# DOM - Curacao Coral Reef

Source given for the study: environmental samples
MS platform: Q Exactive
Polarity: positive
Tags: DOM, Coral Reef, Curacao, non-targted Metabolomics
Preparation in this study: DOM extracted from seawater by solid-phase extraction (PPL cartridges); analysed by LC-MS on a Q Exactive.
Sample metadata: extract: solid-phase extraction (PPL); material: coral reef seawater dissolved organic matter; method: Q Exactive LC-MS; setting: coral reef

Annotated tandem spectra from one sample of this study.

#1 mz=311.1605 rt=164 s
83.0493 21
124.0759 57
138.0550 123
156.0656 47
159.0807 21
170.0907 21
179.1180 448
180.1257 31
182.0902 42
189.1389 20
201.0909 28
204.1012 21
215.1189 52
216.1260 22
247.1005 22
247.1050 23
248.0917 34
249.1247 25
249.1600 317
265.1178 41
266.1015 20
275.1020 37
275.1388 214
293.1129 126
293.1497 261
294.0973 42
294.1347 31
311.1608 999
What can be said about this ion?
Ion formula probably C15H23N2O5+. Estimated probability 0.65.
Peak formulas, by exact mass: m/z 83.0493 C5H7O+; m/z 124.0759 C7H10NO+; m/z 138.0550 C7H8NO2+; m/z 156.0656 C7H10NO3+; m/z 159.0807 C11H11O+; m/z 179.1180 C10H15N2O+; m/z 189.1389 C12H17N2+; m/z 201.0909 C13H13O2+; m/z 204.1012 C12H14NO2+; m/z 215.1189 C13H15N2O+; m/z 248.0917 C13H14NO4+; m/z 249.1600 C14H21N2O2+; m/z 265.1178 C13H17N2O4+; m/z 266.1015 C13H16NO5+; m/z 275.1388 C15H19N2O3+; m/z 293.1497 C15H21N2O4+; m/z 294.1347 C15H20NO5+; m/z 311.1608 C15H23N2O5+ (precursor)

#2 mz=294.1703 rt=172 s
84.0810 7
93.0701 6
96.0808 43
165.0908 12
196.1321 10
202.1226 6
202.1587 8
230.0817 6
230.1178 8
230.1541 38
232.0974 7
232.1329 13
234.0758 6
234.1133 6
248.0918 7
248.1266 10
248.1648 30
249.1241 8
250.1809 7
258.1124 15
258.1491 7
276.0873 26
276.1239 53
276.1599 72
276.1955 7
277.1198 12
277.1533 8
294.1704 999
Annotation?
Ion formula C16H24NO4+; adduct and structure open. Estimated probability 1.00.
Peak formulas, by exact mass: m/z 84.0810 C5H10N+; m/z 93.0701 C7H9+; m/z 96.0808 C6H10N+; m/z 165.0908 C10H13O2+; m/z 202.1226 C13H16NO+; m/z 202.1587 C14H20N+; m/z 230.1178 C14H16NO2+; m/z 230.1541 C15H20NO+; m/z 232.0974 C13H14NO3+; m/z 232.1329 C14H18NO2+; m/z 234.1133 C13H16NO3+; m/z 248.1648 C15H22NO2+; m/z 250.1809 C15H24NO2+; m/z 258.1491 C16H20NO2+; m/z 276.1599 C16H22NO3+; m/z 294.1704 C16H24NO4+ (precursor)

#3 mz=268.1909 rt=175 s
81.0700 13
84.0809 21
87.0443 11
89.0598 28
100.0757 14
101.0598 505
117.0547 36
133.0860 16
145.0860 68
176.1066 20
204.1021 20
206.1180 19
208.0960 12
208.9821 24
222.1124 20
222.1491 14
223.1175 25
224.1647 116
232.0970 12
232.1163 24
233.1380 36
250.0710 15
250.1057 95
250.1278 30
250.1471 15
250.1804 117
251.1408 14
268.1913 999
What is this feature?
Ion formula C15H26NO3+; adduct and structure open. Estimated probability 0.99.
Peak formulas, by exact mass: m/z 84.0809 C5H10N+; m/z 101.0598 C5H9O2+; m/z 117.0547 C5H9O3+; m/z 145.0860 C7H13O3+; m/z 224.1647 C13H22NO2+; m/z 250.1804 C15H24NO2+; m/z 268.1913 C15H26NO3+ (precursor)

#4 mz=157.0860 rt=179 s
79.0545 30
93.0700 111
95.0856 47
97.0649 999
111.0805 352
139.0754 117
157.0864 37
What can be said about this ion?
Ion formula C8H13O3+; adduct and structure open. Likely class: Lactones. Estimated probability 1.00.
Peak formulas, by exact mass: m/z 93.0700 C7H9+; m/z 95.0856 C7H11+; m/z 97.0649 C6H9O+; m/z 111.0805 C7H11O+; m/z 139.0754 C8H11O2+; m/z 157.0864 C8H13O3+ (precursor)

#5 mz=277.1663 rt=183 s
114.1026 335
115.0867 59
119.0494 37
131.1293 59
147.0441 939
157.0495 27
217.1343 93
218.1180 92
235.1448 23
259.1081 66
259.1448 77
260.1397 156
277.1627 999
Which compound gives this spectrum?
Level 3: C14H20N4O2 | [M+H]+ | Coumaroyl agmatine or isomer | NC(N)=NCCCCNC(=O)C=Cc1ccc(O)cc1.
Peak formulas, by exact mass: m/z 114.1026 C5H12N3+; m/z 115.0867 C5H11N2O+; m/z 119.0494 C8H7O+; m/z 131.1293 C5H15N4+; m/z 147.0441 C9H7O2+; m/z 217.1343 C13H17N2O+; m/z 218.1180 C13H16NO2+; m/z 235.1448 C13H19N2O2+; m/z 260.1397 C14H18N3O2+

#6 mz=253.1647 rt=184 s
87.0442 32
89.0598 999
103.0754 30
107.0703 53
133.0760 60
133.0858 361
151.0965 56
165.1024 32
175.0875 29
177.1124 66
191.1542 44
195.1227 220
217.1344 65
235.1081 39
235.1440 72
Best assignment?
C11H25O6+; most likely C11H24O6 as [M+H]+. No structure assigned. Estimated probability 0.98.
Peak formulas, by exact mass: m/z 89.0598 C4H9O2+; m/z 107.0703 C4H11O3+; m/z 133.0858 C6H13O3+; m/z 151.0965 C6H15O4+; m/z 177.1124 C8H17O4+; m/z 195.1227 C8H19O5+

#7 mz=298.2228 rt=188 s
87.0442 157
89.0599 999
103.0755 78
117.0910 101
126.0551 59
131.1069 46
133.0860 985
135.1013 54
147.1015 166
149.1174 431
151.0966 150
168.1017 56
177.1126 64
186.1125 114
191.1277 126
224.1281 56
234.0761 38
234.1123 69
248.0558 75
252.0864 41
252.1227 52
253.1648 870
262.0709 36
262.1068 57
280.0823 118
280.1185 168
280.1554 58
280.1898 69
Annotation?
C13H32NO6+; most likely C13H28O6 as [M+NH4]+. No structure assigned. Likely class: Organooxygen compounds. Estimated probability 0.91.
Peak formulas, by exact mass: m/z 87.0442 C4H7O2+; m/z 89.0599 C4H9O2+; m/z 103.0755 C5H11O2+; m/z 117.0910 C6H13O2+; m/z 131.1069 C7H15O2+; m/z 133.0860 C6H13O3+; m/z 135.1013 C6H15O3+; m/z 147.1015 C7H15O3+; m/z 149.1174 C7H17O3+; m/z 151.0966 C6H15O4+; m/z 253.1648 C11H25O6+

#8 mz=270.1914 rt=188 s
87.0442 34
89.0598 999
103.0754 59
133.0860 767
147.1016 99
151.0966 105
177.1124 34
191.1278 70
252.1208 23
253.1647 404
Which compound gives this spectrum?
C11H28NO6+; most likely C11H24O6 as [M+NH4]+. No structure assigned. Likely class: Organooxygen compounds. Estimated probability 0.97.
Possible structures for C11H24O6 [M+NH4]+ (probability): CC(CO)OCCOCCOCCOCCO (in silico), p=0.10; CC(O)COCCOCCOCCOCCO, p=0.10; 2,5,8,11,14-Pentaoxahexadecan-16-ol, COCCOCCOCCOCCOCCO, p=0.07; other, p=0.73
Peak formulas, by exact mass: m/z 89.0598 C4H9O2+; m/z 103.0754 C5H11O2+; m/z 133.0860 C6H13O3+; m/z 147.1016 C7H15O3+; m/z 151.0966 C6H15O4+; m/z 191.1278 C9H19O4+; m/z 253.1647 C11H25O6+

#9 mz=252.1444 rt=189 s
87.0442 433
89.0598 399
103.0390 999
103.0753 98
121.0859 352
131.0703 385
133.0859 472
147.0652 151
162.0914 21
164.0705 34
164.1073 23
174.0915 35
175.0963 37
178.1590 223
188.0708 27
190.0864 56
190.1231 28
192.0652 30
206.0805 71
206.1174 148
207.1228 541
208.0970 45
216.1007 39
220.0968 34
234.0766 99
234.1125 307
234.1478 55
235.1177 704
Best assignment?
C10H22NO6+; most likely C10H18O6 as [M+NH4]+. No structure assigned. Estimated probability 0.94.
Possible structures for C10H18O6 [M+NH4]+ (probability): O=C1COCCOCCOCCOCCO1 (in silico), p=0.17; OCCOC=COC=COCCOCCO, p=0.08; other, p=0.75
Peak formulas, by exact mass: m/z 87.0442 C4H7O2+; m/z 89.0598 C4H9O2+; m/z 103.0390 C4H7O3+; m/z 103.0753 C5H11O2+; m/z 121.0859 C5H13O3+; m/z 131.0703 C6H11O3+; m/z 133.0859 C6H13O3+; m/z 147.0652 C6H11O4+; m/z 207.1228 C9H19O5+; m/z 235.1177 C10H19O6+

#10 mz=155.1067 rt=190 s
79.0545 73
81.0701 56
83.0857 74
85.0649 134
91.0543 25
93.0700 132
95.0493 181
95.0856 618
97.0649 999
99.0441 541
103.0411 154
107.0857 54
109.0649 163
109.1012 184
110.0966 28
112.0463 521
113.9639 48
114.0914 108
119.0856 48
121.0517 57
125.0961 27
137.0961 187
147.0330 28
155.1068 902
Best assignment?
Ion formula C9H15O2+; adduct and structure open. Possibly formed in the source. Estimated probability 1.00.
Peak formulas, by exact mass: m/z 79.0545 C6H7+; m/z 81.0701 C6H9+; m/z 83.0857 C6H11+; m/z 85.0649 C5H9O+; m/z 93.0700 C7H9+; m/z 95.0493 C6H7O+; m/z 95.0856 C7H11+; m/z 97.0649 C6H9O+; m/z 99.0441 C5H7O2+; m/z 107.0857 C8H11+; m/z 109.0649 C7H9O+; m/z 109.1012 C8H13+; m/z 119.0856 C9H11+; m/z 137.0961 C9H13O+; m/z 155.1068 C9H15O2+ (precursor)

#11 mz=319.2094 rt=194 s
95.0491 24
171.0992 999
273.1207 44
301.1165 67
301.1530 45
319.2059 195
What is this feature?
Ion formula C14H32NaO6+; adduct and structure open. This ion alone may not settle the call. Estimated probability 0.96.
Peak formulas, by exact mass: m/z 171.0992 C7H16NaO3+; m/z 319.2059 C14H32NaO6+ (precursor)

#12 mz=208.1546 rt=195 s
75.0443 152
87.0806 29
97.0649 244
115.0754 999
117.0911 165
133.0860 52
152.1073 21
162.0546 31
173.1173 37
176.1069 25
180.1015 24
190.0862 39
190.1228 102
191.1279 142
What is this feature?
Ion formula C9H22NO4+; adduct and structure open. Estimated probability 1.00.
Peak formulas, by exact mass: m/z 75.0443 C3H7O2+; m/z 97.0649 C6H9O+; m/z 115.0754 C6H11O2+; m/z 117.0911 C6H13O2+; m/z 133.0860 C6H13O3+; m/z 191.1279 C9H19O4+

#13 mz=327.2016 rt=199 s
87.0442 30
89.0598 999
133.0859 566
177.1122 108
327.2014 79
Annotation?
Ion formula C14H31O8+; adduct and structure open. Likely class: Organooxygen compounds. Estimated probability 1.00.
Peak formulas, by exact mass: m/z 89.0598 C4H9O2+; m/z 133.0859 C6H13O3+; m/z 177.1122 C8H17O4+; m/z 327.2014 C14H31O8+ (precursor)

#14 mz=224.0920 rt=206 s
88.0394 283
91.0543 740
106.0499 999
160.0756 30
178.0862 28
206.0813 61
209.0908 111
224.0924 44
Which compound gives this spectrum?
C11H14NO4+; most likely C11H13NO4 as [M+H]+. No structure assigned. Likely class: Carboxylic acids and derivatives. Estimated probability 0.97.
Possible structures for C11H13NO4 [M+H]+ (probability): phenylacetylserine, O=C(Cc1ccccc1)NC(CO)C(=O)O, p=0.22; other, p=0.78
Peak formulas, by exact mass: m/z 88.0394 C3H6NO2+; m/z 91.0543 C7H7+; m/z 106.0499 C3H8NO3+; m/z 206.0813 C11H12NO3+; m/z 224.0924 C11H14NO4+ (precursor)

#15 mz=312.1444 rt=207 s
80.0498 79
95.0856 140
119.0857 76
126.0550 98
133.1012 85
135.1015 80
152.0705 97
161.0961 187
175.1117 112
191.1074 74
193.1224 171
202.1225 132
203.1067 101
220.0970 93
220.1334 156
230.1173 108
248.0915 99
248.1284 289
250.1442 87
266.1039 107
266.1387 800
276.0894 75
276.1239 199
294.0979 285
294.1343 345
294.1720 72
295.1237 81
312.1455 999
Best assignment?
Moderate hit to 3-Pyrrolidineacetic acid, 2-carboxy-4-[(1Z,3E,5R)-5-carboxy-1-methyl-1,3-hexadien-1-yl]-, (2S,3S,4S)-, OC(=O)C1NCC(C(C)=CC=CC(C)C(=O)O)C1CC(=O)O; C15H21NO6 as [M+H]+. The formula is firmer than the structure. Compound class: Carboxylic acids and derivatives.
Peak formulas, by exact mass: m/z 80.0498 C5H6N+; m/z 95.0856 C7H11+; m/z 119.0857 C9H11+; m/z 126.0550 C6H8NO2+; m/z 133.1012 C10H13+; m/z 152.0705 C8H10NO2+; m/z 161.0961 C11H13O+; m/z 175.1117 C12H15O+; m/z 191.1074 C12H15O2+; m/z 193.1224 C12H17O2+; m/z 202.1225 C13H16NO+; m/z 203.1067 C13H15O2+; m/z 220.1334 C13H18NO2+; m/z 230.1173 C14H16NO2+; m/z 248.1284 C14H18NO3+; m/z 266.1387 C14H20NO4+; m/z 276.1239 C15H18NO4+; m/z 294.1343 C15H20NO5+; m/z 312.1455 C15H22NO6+ (precursor)

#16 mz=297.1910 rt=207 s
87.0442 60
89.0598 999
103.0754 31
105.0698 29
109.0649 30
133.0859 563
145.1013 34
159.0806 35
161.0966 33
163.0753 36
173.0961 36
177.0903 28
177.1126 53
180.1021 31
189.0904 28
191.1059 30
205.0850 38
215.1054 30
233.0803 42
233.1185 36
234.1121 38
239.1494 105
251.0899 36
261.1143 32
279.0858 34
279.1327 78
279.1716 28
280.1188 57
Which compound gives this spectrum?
C13H29O7+; most likely C13H28O7 as [M+H]+. No structure assigned. Likely class: Organooxygen compounds. Estimated probability 0.99.
Peak formulas, by exact mass: m/z 87.0442 C4H7O2+; m/z 89.0598 C4H9O2+; m/z 133.0859 C6H13O3+; m/z 177.1126 C8H17O4+; m/z 239.1494 C10H23O6+

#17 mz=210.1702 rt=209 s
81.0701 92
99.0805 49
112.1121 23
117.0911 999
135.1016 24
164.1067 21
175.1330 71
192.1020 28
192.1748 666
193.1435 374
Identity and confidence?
C9H24NO4+; most likely C9H20O4 as [M+NH4]+. No structure assigned. Likely class: Organooxygen compounds. Estimated probability 0.94.
Possible structures for C9H20O4 [M+NH4]+ (probability): 1-[2-(2-hydroxypropoxy)propoxy]propan-2-ol, CC(O)COCC(C)OCC(C)O, p=0.12; 3-[3-(3-hydroxypropoxy)propoxy]propan-1-ol, OCCCOCCCOCCCO, p=0.08; other, p=0.80
Peak formulas, by exact mass: m/z 81.0701 C6H9+; m/z 99.0805 C6H11O+; m/z 117.0911 C6H13O2+; m/z 175.1330 C9H19O3+; m/z 193.1435 C9H21O4+

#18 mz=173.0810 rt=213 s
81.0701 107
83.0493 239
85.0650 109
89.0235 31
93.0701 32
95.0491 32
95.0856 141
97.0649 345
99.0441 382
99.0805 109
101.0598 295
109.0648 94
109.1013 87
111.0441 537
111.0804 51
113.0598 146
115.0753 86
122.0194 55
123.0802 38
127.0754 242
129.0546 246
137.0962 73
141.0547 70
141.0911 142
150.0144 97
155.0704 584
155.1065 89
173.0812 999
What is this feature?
Ion formula C8H13O4+; adduct and structure open. Possibly formed in the source. Estimated probability 1.00.
Peak formulas, by exact mass: m/z 81.0701 C6H9+; m/z 83.0493 C5H7O+; m/z 85.0650 C5H9O+; m/z 89.0235 C3H5O3+; m/z 93.0701 C7H9+; m/z 95.0491 C6H7O+; m/z 95.0856 C7H11+; m/z 97.0649 C6H9O+; m/z 99.0441 C5H7O2+; m/z 99.0805 C6H11O+; m/z 101.0598 C5H9O2+; m/z 109.0648 C7H9O+; m/z 111.0441 C6H7O2+; m/z 111.0804 C7H11O+; m/z 113.0598 C6H9O2+; m/z 115.0753 C6H11O2+; m/z 127.0754 C7H11O2+; m/z 129.0546 C6H9O3+; m/z 141.0547 C7H9O3+; m/z 155.0704 C8H11O3+; m/z 173.0812 C8H13O4+ (precursor)

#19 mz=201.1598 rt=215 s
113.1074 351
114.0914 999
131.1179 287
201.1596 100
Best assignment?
C10H21N2O2+; most likely C10H20N2O2 as [M+H]+. No structure assigned. Estimated probability 0.98.
Peak formulas, by exact mass: m/z 113.1074 C6H13N2+; m/z 114.0914 C6H12NO+; m/z 131.1179 C6H15N2O+; m/z 201.1596 C10H21N2O2+ (precursor)

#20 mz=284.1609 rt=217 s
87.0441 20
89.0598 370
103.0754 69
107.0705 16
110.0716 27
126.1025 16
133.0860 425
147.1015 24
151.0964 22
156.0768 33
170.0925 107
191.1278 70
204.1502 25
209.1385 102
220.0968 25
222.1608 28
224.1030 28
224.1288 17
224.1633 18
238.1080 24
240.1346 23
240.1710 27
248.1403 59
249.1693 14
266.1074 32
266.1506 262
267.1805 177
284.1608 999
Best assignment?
Ion formula C13H22N3O4+; adduct and structure open. Estimated probability 0.91.
Peak formulas, by exact mass: m/z 87.0441 C4H7O2+; m/z 89.0598 C4H9O2+; m/z 103.0754 C5H11O2+; m/z 110.0716 C5H8N3+; m/z 133.0860 C6H13O3+; m/z 147.1015 C7H15O3+; m/z 151.0964 C6H15O4+; m/z 156.0768 C6H10N3O2+; m/z 170.0925 C7H12N3O2+; m/z 191.1278 C9H19O4+; m/z 204.1502 C12H18N3+; m/z 220.0968 C12H14NO3+; m/z 222.1608 C12H20N3O+; m/z 224.1030 C10H14N3O3+; m/z 224.1288 C12H18NO3+; m/z 238.1080 C12H16NO4+; m/z 240.1346 C11H18N3O3+; m/z 240.1710 C12H22N3O2+; m/z 248.1403 C13H18N3O2+; m/z 266.1506 C13H20N3O3+; m/z 284.1608 C13H22N3O4+ (precursor)

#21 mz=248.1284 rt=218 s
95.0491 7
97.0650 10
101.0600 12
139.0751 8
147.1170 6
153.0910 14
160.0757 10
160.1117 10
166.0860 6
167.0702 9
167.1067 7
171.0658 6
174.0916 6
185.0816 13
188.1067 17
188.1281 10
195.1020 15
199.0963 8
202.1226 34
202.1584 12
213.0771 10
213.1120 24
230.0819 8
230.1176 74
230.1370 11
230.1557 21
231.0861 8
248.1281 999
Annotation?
Ion formula C14H18NO3+; adduct and structure open. Estimated probability 0.99.
Peak formulas, by exact mass: m/z 95.0491 C6H7O+; m/z 97.0650 C6H9O+; m/z 101.0600 C5H9O2+; m/z 139.0751 C8H11O2+; m/z 147.1170 C11H15+; m/z 153.0910 C9H13O2+; m/z 160.0757 C10H10NO+; m/z 160.1117 C11H14N+; m/z 166.0860 C9H12NO2+; m/z 167.0702 C9H11O3+; m/z 167.1067 C10H15O2+; m/z 174.0916 C11H12NO+; m/z 188.1067 C12H14NO+; m/z 195.1020 C11H15O3+; m/z 202.1226 C13H16NO+; m/z 230.1176 C14H16NO2+; m/z 248.1281 C14H18NO3+ (precursor)

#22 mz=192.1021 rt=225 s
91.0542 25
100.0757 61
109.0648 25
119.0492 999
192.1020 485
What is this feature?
Ion formula C11H14NO2+; adduct and structure open. Estimated probability 1.00.
Peak formulas, by exact mass: m/z 100.0757 C5H10NO+; m/z 119.0492 C8H7O+; m/z 192.1020 C11H14NO2+ (precursor)
